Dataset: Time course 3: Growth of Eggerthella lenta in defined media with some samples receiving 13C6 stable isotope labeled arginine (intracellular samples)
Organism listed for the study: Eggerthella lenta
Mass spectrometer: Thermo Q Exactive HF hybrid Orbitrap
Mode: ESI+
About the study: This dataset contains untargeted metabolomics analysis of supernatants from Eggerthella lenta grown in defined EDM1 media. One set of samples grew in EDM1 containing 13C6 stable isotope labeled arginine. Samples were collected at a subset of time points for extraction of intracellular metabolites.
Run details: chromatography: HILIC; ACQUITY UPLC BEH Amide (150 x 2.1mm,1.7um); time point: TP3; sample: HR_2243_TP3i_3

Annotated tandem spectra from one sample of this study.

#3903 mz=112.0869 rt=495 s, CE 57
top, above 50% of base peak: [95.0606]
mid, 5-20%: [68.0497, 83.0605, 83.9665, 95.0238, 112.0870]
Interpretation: C5H9N3, seen as [M+H]+; assigned to Histamine, NCCc1c[nH]cn1. Class: Organonitrogen compounds. Estimated probability 0.96.
Chance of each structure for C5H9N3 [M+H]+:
Histamine, NCCc1c[nH]cn1 (0.96)
something else (0.04)
Peak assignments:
68.0497 C4H6N+ loss of CH4N2
83.0605 C4H7N2+ loss of CH3N
95.0606 C5H7N2+ loss of NH3
112.0870 C5H10N3+ precursor

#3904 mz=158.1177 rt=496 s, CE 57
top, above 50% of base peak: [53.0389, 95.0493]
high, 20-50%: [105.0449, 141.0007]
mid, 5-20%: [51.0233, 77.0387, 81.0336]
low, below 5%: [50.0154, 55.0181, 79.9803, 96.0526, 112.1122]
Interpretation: The ion is C8H16NO2+. Estimated probability 0.98.
Peak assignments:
51.0233 C4H3+ loss of C4H13NO2
53.0389 C4H5+ loss of C4H11NO2
77.0387 C6H5+ loss of C2H11NO2
81.0336 C5H5O+ loss of C3H11NO
95.0493 C6H7O+ loss of C2H9NO

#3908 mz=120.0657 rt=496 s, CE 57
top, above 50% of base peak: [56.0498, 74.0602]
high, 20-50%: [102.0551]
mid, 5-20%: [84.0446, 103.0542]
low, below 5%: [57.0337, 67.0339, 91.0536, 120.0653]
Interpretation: C4H10NO3+; most likely C4H9NO3 as [M+H]+. No structure assigned. Class: Carboxylic acids and derivatives. Estimated probability 1.00.
Chance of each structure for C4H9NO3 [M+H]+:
threonine, CC(O)C(N)C(=O)O (0.16)
something else (0.84)
Peak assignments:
56.0498 C3H6N+ loss of CH2O2 + H2O
57.0337 C3H5O+ loss of CH5NO2
74.0602 C3H8NO+ loss of CH2O2
84.0446 C4H6NO+ loss of 2 H2O
102.0551 C4H8NO2+ loss of H2O
120.0653 C4H10NO3+ precursor

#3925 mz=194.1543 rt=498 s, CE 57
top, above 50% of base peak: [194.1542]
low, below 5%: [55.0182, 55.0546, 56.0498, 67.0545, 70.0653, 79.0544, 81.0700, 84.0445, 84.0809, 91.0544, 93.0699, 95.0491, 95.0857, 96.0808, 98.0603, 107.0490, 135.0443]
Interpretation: C12H20NO+; most likely C12H19NO as [M+H]+. No structure assigned. Estimated probability 0.86.
Chance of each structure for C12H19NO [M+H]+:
1-azatricyclo[7.3.1.05,13]tridecan-2-one, O=C1CCC2CCCC3CCCN1C32 (0.15)
4-methyl-9-azatricyclo[7.3.0.03,5]dodecan-8-one, CC1C2CCC(=O)N3CCCC3CC12 (0.06)
C=CCC1CCCC(=O)N2CCCC12 (0.05)
something else (0.74)
Peak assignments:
55.0182 C3H3O+ loss of C9H17N
55.0546 C4H7+ loss of C8H13NO
56.0498 C3H6N+ loss of C9H14O
67.0545 C5H7+ loss of C7H13NO
70.0653 C4H8N+ loss of C8H12O
79.0544 C6H7+ loss of C6H13NO
81.0700 C6H9+ loss of C6H11NO
84.0445 C4H6NO+ loss of C8H14
84.0809 C5H10N+ loss of C7H10O
91.0544 C7H7+ loss of C5H13NO
93.0699 C7H9+ loss of C5H11NO
95.0491 C6H7O+ loss of C6H13N
95.0857 C7H11+ loss of C5H9NO
96.0808 C6H10N+ loss of C6H10O
98.0603 C5H8NO+ loss of C7H12
107.0490 C7H7O+ loss of C5H13N
194.1542 C12H20NO+ precursor

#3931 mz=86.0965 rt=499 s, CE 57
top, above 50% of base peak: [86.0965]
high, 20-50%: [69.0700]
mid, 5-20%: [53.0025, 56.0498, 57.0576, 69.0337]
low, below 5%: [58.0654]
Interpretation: The ion is C5H12N+. Estimated probability 1.00.
Peak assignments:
56.0498 C3H6N+ loss of C2H6
58.0654 C3H8N+ loss of C2H4
69.0700 C5H9+ loss of NH3
86.0965 C5H12N+ precursor

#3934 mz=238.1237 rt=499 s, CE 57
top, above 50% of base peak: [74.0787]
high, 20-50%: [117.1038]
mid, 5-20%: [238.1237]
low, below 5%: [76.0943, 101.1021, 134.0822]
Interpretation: No confident match or formula.

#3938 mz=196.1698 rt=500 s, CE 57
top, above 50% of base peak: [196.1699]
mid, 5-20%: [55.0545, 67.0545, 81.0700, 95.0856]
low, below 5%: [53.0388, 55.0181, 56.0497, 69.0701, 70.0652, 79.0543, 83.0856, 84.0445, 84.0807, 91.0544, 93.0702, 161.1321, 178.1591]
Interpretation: C12H22NO+; most likely C12H21NO as [M+H]+. No structure assigned. Estimated probability 0.74.
Chance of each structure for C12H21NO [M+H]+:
5-[(E)-oct-1-enyl]pyrrolidin-2-one, CCCCCCC=CC1CCC(=O)N1 (0.16)
something else (0.84)
Peak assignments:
53.0388 C4H5+ loss of C8H17NO
55.0181 C3H3O+ loss of C9H19N
55.0545 C4H7+ loss of C8H15NO
56.0497 C3H6N+ loss of C9H16O
67.0545 C5H7+ loss of C7H15NO
69.0701 C5H9+ loss of C7H13NO
70.0652 C4H8N+ loss of C8H14O
79.0543 C6H7+ loss of C6H15NO
81.0700 C6H9+ loss of C6H13NO
83.0856 C6H11+ loss of C6H11NO
84.0445 C4H6NO+ loss of C8H16
84.0807 C5H10N+ loss of C7H12O
91.0544 C7H7+ loss of C5H15NO
93.0702 C7H9+ loss of C5H13NO
95.0856 C7H11+ loss of C5H11NO
161.1321 C12H17+ loss of H2O + NH3
178.1591 C12H20N+ loss of H2O
196.1699 C12H22NO+ precursor

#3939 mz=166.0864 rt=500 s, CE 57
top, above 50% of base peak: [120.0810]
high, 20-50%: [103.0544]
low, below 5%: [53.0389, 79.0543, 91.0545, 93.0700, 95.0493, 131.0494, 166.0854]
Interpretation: Putatively Phenylalanine (C9H11NO2, [M+H]+): C(c1ccccc1)C(N)C(=O)O A positional isomer or stereoisomer could give the same spectrum.
Peak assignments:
53.0389 C4H5+ loss of C5H7NO2
79.0543 C6H7+ loss of C3H5NO2
91.0545 C7H7+ loss of C2H5NO2
93.0700 C7H9+ loss of C2H3NO2
95.0493 C6H7O+ loss of C3H5NO
103.0544 C8H7+ loss of CH5NO2
120.0810 C8H10N+ loss of CH2O2
166.0854 C9H12NO2+ precursor

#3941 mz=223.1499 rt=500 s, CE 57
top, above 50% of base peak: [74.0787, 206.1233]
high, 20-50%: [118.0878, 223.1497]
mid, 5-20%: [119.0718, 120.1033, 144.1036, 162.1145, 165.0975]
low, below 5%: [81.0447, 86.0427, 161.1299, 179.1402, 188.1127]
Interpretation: Not annotated.

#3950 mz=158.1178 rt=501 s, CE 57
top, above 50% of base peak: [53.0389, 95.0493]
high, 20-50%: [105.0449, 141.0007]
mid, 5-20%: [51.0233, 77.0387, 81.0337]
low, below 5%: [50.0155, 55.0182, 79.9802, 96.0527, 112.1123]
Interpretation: The ion is C8H16NO2+. Estimated probability 0.98.
Peak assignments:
51.0233 C4H3+ loss of C4H13NO2
53.0389 C4H5+ loss of C4H11NO2
77.0387 C6H5+ loss of C2H11NO2
81.0337 C5H5O+ loss of C3H11NO
95.0493 C6H7O+ loss of C2H9NO

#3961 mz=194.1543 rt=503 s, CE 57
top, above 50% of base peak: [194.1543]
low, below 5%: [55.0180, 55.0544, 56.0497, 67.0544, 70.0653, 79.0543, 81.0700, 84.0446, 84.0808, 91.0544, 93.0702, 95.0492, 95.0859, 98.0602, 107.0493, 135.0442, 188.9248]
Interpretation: C12H20NO+; most likely C12H19NO as [M+H]+. No structure assigned. Estimated probability 0.86.
Chance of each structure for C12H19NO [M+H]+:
1-azatricyclo[7.3.1.05,13]tridecan-2-one, O=C1CCC2CCCC3CCCN1C32 (0.15)
4-methyl-9-azatricyclo[7.3.0.03,5]dodecan-8-one, CC1C2CCC(=O)N3CCCC3CC12 (0.06)
C=CCC1CCCC(=O)N2CCCC12 (0.05)
something else (0.74)
Peak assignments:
55.0180 C3H3O+ loss of C9H17N
55.0544 C4H7+ loss of C8H13NO
56.0497 C3H6N+ loss of C9H14O
67.0544 C5H7+ loss of C7H13NO
70.0653 C4H8N+ loss of C8H12O
79.0543 C6H7+ loss of C6H13NO
81.0700 C6H9+ loss of C6H11NO
84.0446 C4H6NO+ loss of C8H14
84.0808 C5H10N+ loss of C7H10O
91.0544 C7H7+ loss of C5H13NO
93.0702 C7H9+ loss of C5H11NO
95.0492 C6H7O+ loss of C6H13N
95.0859 C7H11+ loss of C5H9NO
98.0602 C5H8NO+ loss of C7H12
107.0493 C7H7O+ loss of C5H13N
194.1543 C12H20NO+ precursor

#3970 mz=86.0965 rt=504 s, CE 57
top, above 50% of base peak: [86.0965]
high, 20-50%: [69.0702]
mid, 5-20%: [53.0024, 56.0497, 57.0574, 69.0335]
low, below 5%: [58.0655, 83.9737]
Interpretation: C5H12N+; most likely C5H11N as [M+H]+. No structure assigned. Estimated probability 0.79.
Chance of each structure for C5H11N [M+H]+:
pentan-2-imine, CCCC(C)=N (0.07)
Piperidine, C1CCNCC1 (0.07)
something else (0.86)
Peak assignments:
56.0497 C3H6N+ loss of C2H6
58.0655 C3H8N+ loss of C2H4
69.0702 C5H9+ loss of NH3
86.0965 C5H12N+ precursor

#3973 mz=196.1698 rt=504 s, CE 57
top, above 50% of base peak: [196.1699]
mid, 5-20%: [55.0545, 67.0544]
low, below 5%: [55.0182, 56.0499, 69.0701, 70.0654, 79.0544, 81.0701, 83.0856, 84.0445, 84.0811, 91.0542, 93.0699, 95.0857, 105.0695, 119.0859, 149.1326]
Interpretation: The ion is C12H22NO+. Estimated probability 1.00.
Peak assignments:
55.0182 C3H3O+ loss of C9H19N
55.0545 C4H7+ loss of C8H15NO
56.0499 C3H6N+ loss of C9H16O
67.0544 C5H7+ loss of C7H15NO
69.0701 C5H9+ loss of C7H13NO
70.0654 C4H8N+ loss of C8H14O
79.0544 C6H7+ loss of C6H15NO
81.0701 C6H9+ loss of C6H13NO
83.0856 C6H11+ loss of C6H11NO
84.0445 C4H6NO+ loss of C8H16
84.0811 C5H10N+ loss of C7H12O
91.0542 C7H7+ loss of C5H15NO
93.0699 C7H9+ loss of C5H13NO
95.0857 C7H11+ loss of C5H11NO
105.0695 C8H9+ loss of C4H13NO
119.0859 C9H11+ loss of C3H11NO
149.1326 C11H17+ loss of CH5NO
196.1699 C12H22NO+ precursor

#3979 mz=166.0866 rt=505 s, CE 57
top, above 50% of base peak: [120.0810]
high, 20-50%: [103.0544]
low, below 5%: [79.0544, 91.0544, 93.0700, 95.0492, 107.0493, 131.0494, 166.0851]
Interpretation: [M+H]+ of Phenylalanine (C9H11NO2); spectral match. NC(Cc1ccccc1)C(=O)O.
Peak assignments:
79.0544 C6H7+ loss of C3H5NO2
91.0544 C7H7+ loss of C2H5NO2
93.0700 C7H9+ loss of C2H3NO2
103.0544 C8H7+ loss of CH5NO2
107.0493 C7H7O+ loss of C2H5NO
120.0810 C8H10N+ loss of CH2O2
131.0494 C9H7O+ loss of H2O + NH3
166.0851 C9H12NO2+ precursor

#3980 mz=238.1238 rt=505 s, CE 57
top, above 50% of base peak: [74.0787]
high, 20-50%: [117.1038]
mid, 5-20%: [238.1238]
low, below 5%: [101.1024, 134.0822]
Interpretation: Not annotated.

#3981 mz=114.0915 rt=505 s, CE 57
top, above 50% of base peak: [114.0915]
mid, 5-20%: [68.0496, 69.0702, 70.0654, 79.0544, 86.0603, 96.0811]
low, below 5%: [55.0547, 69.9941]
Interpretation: The ion is C6H12NO+. Estimated probability 1.00.
Peak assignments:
55.0547 C4H7+ loss of C2H5NO
68.0496 C4H6N+ loss of C2H6O
69.0702 C5H9+ loss of CH3NO
70.0654 C4H8N+ loss of C2H4O
79.0544 C6H7+ loss of H2O + NH3
86.0603 C4H8NO+ loss of C2H4
96.0811 C6H10N+ loss of H2O
114.0915 C6H12NO+ precursor

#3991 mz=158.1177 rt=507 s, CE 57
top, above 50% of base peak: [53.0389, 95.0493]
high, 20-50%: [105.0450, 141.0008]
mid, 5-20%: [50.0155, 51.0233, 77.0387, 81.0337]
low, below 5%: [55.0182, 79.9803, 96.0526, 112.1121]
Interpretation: The ion is C8H16NO2+. Estimated probability 0.98.
Peak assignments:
51.0233 C4H3+ loss of C4H13NO2
53.0389 C4H5+ loss of C4H11NO2
77.0387 C6H5+ loss of C2H11NO2
81.0337 C5H5O+ loss of C3H11NO
95.0493 C6H7O+ loss of C2H9NO

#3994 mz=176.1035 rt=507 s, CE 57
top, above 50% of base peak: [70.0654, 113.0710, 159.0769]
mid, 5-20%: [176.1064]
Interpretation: The ion is C6H14N3O3+. Class: Carboxylic acids and derivatives. Estimated probability 1.00.
Chance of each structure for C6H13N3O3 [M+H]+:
Citrulline, NC(=O)NCCCC(N)C(=O)O (0.14)
something else (0.86)
Peak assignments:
70.0654 C4H8N+ loss of C2H6N2O3
113.0710 C5H9N2O+ loss of CH5NO2
159.0769 C6H11N2O3+ loss of NH3

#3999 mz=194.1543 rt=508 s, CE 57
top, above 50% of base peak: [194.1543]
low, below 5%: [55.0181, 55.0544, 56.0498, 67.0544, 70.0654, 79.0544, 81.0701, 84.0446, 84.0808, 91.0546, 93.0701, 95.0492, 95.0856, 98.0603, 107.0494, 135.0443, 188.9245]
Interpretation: C12H20NO+; most likely C12H19NO as [M+H]+. No structure assigned. Estimated probability 0.85.
Chance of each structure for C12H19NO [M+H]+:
1-azatricyclo[7.3.1.05,13]tridecan-2-one, O=C1CCC2CCCC3CCCN1C32 (0.15)
4-methyl-9-azatricyclo[7.3.0.03,5]dodecan-8-one, CC1C2CCC(=O)N3CCCC3CC12 (0.06)
C=CCC1CCCC(=O)N2CCCC12 (0.05)
something else (0.74)
Peak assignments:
55.0181 C3H3O+ loss of C9H17N
55.0544 C4H7+ loss of C8H13NO
56.0498 C3H6N+ loss of C9H14O
67.0544 C5H7+ loss of C7H13NO
70.0654 C4H8N+ loss of C8H12O
79.0544 C6H7+ loss of C6H13NO
81.0701 C6H9+ loss of C6H11NO
84.0446 C4H6NO+ loss of C8H14
84.0808 C5H10N+ loss of C7H10O
91.0546 C7H7+ loss of C5H13NO
93.0701 C7H9+ loss of C5H11NO
95.0492 C6H7O+ loss of C6H13N
95.0856 C7H11+ loss of C5H9NO
98.0603 C5H8NO+ loss of C7H12
107.0494 C7H7O+ loss of C5H13N
194.1543 C12H20NO+ precursor

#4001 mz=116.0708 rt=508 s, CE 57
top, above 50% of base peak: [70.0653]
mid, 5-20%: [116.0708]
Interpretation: C5H9NO2, seen as [M+H]+; assigned to Proline, O=C(O)C1CCCN1. Class: Carboxylic acids and derivatives. Estimated probability 0.92.
Chance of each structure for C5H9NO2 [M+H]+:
Proline, O=C(O)C1CCCN1 (0.92)
something else (0.08)
Peak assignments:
70.0653 C4H8N+ pyrrolinium (proline/pyrrolidine immonium)
116.0708 C5H10NO2+ precursor

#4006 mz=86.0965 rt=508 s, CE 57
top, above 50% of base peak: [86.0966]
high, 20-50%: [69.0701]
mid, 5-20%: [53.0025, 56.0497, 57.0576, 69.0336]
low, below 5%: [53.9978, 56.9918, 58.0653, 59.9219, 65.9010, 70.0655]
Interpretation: The ion is C5H12N+. Estimated probability 1.00.
Peak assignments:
56.0497 C3H6N+ loss of C2H6
58.0653 C3H8N+ loss of C2H4
69.0701 C5H9+ loss of NH3
70.0655 C4H8N+ loss of CH4
86.0966 C5H12N+ precursor

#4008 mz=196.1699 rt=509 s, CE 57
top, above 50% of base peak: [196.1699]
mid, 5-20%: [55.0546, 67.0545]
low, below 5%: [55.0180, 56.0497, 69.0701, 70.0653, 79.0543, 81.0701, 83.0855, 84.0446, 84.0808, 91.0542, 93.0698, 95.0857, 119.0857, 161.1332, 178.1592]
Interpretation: C12H22NO+; most likely C12H21NO as [M+H]+. No structure assigned. Estimated probability 0.75.
Chance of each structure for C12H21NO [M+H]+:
5-[(E)-oct-1-enyl]pyrrolidin-2-one, CCCCCCC=CC1CCC(=O)N1 (0.16)
something else (0.84)
Peak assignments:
55.0180 C3H3O+ loss of C9H19N
55.0546 C4H7+ loss of C8H15NO
56.0497 C3H6N+ loss of C9H16O
67.0545 C5H7+ loss of C7H15NO
69.0701 C5H9+ loss of C7H13NO
70.0653 C4H8N+ loss of C8H14O
79.0543 C6H7+ loss of C6H15NO
81.0701 C6H9+ loss of C6H13NO
83.0855 C6H11+ loss of C6H11NO
84.0446 C4H6NO+ loss of C8H16
84.0808 C5H10N+ loss of C7H12O
91.0542 C7H7+ loss of C5H15NO
93.0698 C7H9+ loss of C5H13NO
95.0857 C7H11+ loss of C5H11NO
119.0857 C9H11+ loss of C3H11NO
161.1332 C12H17+ loss of H2O + NH3
178.1592 C12H20N+ loss of H2O
196.1699 C12H22NO+ precursor

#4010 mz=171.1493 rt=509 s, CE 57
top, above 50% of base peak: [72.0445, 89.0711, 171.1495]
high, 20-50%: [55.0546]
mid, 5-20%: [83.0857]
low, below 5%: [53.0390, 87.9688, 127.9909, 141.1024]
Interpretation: C9H19N2O+; most likely C9H18N2O as [M+H]+. No structure assigned. Estimated probability 0.89.
Chance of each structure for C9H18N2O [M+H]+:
3-Cyclohexyl-1,1-dimethylurea, CN(C)C(=O)NC1CCCCC1 (0.28)
something else (0.72)
Peak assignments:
55.0546 C4H7+ loss of C5H12N2O
72.0445 C3H6NO+ loss of C6H13N
83.0857 C6H11+ loss of C3H8N2O
89.0711 C3H9N2O+ loss of C6H10
171.1495 C9H19N2O+ precursor

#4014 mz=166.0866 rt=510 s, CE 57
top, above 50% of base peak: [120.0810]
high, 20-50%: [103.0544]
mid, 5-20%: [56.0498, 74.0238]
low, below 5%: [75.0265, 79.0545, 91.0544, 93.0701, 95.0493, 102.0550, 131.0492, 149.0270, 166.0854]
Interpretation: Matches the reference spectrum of Phenylalanine. Formula C9H11NO2, ion [M+H]+, structure OC(=O)C(N)Cc1ccccc1. No standard was run, so an isomer is possible. (Organic acids and derivatives > Carboxylic acids and derivatives).
Peak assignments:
79.0545 C6H7+ loss of C3H5NO2
91.0544 C7H7+ loss of C2H5NO2
93.0701 C7H9+ loss of C2H3NO2
103.0544 C8H7+ loss of CH5NO2
120.0810 C8H10N+ loss of CH2O2
131.0492 C9H7O+ loss of H2O + NH3
166.0854 C9H12NO2+ precursor

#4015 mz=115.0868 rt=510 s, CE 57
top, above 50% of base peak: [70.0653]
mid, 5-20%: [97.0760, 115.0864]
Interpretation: The ion is C5H11N2O+. Class: Carboxylic acids and derivatives. Estimated probability 1.00.
Chance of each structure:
3-aminopiperidin-2-one, NC1CCCNC1=O as [M+H]+ (0.34)
Ornithine, NCCCC(N)C(=O)O as [M+H-H2O]+ (0.28)
prolinamide, NC(=O)C1CCCN1 as [M+H]+ (0.07)
something else (0.31)
Peak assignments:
70.0653 C4H8N+ loss of CH3NO
97.0760 C5H9N2+ loss of H2O
115.0864 C5H11N2O+ precursor

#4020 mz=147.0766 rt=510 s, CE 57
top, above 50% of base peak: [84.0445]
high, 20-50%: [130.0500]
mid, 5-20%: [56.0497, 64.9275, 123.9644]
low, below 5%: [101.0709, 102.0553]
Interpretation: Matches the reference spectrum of Pyroglutamic acid. Formula C5H7NO3, ion [M+NH4]+, structure O=C1CCC(C(=O)O)N1.
Peak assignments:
56.0497 C3H6N+ loss of C2H5NO3
84.0445 C4H6NO+ loss of CH5NO2
101.0709 C4H9N2O+ loss of CH2O2
102.0553 C4H8NO2+ loss of CH3NO
130.0500 C5H8NO3+ loss of NH3

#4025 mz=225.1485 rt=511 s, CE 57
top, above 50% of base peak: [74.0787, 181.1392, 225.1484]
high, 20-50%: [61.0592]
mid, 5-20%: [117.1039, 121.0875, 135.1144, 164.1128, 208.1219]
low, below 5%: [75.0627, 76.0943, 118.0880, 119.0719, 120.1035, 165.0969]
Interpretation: Unassigned.

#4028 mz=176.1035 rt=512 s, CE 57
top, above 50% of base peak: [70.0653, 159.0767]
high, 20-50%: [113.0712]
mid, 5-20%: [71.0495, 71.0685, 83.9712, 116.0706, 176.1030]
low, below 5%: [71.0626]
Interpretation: C6H13N3O3, seen as [M+H]+; assigned to Citrulline, NC(=O)NCCCC(N)C(=O)O. Class: Carboxylic acids and derivatives. Estimated probability 0.94.
Chance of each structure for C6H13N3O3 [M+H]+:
Citrulline, NC(=O)NCCCC(N)C(=O)O (0.94)
something else (0.06)
Peak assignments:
70.0653 C4H8N+ loss of C2H6N2O3
71.0495 C4H7O+ loss of C2H7N3O2
113.0712 C5H9N2O+ loss of CH5NO2
116.0706 C5H10NO2+ (piece *CCCC(N)C(=O)O)
159.0767 C6H11N2O3+ loss of NH3
176.1030 C6H14N3O3+ precursor

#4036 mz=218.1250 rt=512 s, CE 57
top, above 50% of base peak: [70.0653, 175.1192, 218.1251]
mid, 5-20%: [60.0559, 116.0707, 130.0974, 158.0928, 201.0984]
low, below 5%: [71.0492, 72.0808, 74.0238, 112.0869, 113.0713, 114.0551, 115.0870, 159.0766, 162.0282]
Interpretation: No confident match or formula.
